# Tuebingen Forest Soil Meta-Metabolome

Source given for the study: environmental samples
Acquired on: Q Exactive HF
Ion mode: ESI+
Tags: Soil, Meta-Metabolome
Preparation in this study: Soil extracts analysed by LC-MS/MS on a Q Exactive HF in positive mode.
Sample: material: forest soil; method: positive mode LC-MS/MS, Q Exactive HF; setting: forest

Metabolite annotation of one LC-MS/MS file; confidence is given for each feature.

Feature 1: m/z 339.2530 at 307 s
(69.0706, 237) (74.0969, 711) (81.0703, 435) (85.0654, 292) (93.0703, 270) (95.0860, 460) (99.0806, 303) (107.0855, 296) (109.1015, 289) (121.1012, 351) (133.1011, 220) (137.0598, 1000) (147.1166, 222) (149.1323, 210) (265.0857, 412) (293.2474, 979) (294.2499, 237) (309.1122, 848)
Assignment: Ion C20H35O4+, likely [M+H]+ of C20H34O4; structure open.
Fragment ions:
  69.0706 C5H9+
  81.0703 C6H9+
  85.0654 C5H9O+
  93.0703 C7H9+
  95.0860 C7H11+
  99.0806 C6H11O+
  107.0855 C8H11+
  109.1015 C8H13+
  137.0598 C8H9O2+
  149.1323 C11H17+
  293.2474 C19H33O2+ (loss of CH2O2)

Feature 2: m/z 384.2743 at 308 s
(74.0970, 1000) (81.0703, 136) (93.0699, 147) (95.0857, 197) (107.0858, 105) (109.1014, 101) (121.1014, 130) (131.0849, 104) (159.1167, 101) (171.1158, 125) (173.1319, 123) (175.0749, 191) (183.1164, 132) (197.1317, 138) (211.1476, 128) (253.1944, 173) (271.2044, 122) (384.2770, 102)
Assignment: Composition C21H38NO5+; not identified further.
Fragment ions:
  81.0703 C6H9+
  93.0699 C7H9+
  95.0857 C7H11+
  107.0858 C8H11+
  109.1014 C8H13+
  131.0849 C10H11+
  173.1319 C13H17+
  175.0749 C11H11O2+
  183.1164 C14H15+
  211.1476 C16H19+
  384.2770 C21H38NO5+ precursor

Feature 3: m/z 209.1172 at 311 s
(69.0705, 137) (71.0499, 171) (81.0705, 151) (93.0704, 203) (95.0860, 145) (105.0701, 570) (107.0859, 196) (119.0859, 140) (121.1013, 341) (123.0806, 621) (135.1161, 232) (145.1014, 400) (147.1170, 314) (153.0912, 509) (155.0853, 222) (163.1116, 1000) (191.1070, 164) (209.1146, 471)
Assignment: Precursor ion composition C12H17O3+; no structure assigned.
Fragment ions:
  69.0705 C5H9+
  71.0499 C4H7O+
  81.0705 C6H9+
  93.0704 C7H9+
  95.0860 C7H11+
  105.0701 C8H9+
  107.0859 C8H11+
  119.0859 C9H11+ (loss of C3H6O3)
  123.0806 C8H11O+ (loss of C4H6O2)
  153.0912 C9H13O2+ (loss of C3H4O)
  155.0853 C12H11+ (loss of 3 H2O)
  163.1116 C11H15O+ (loss of CH2O2)
  191.1070 C12H15O2+ (loss of H2O)
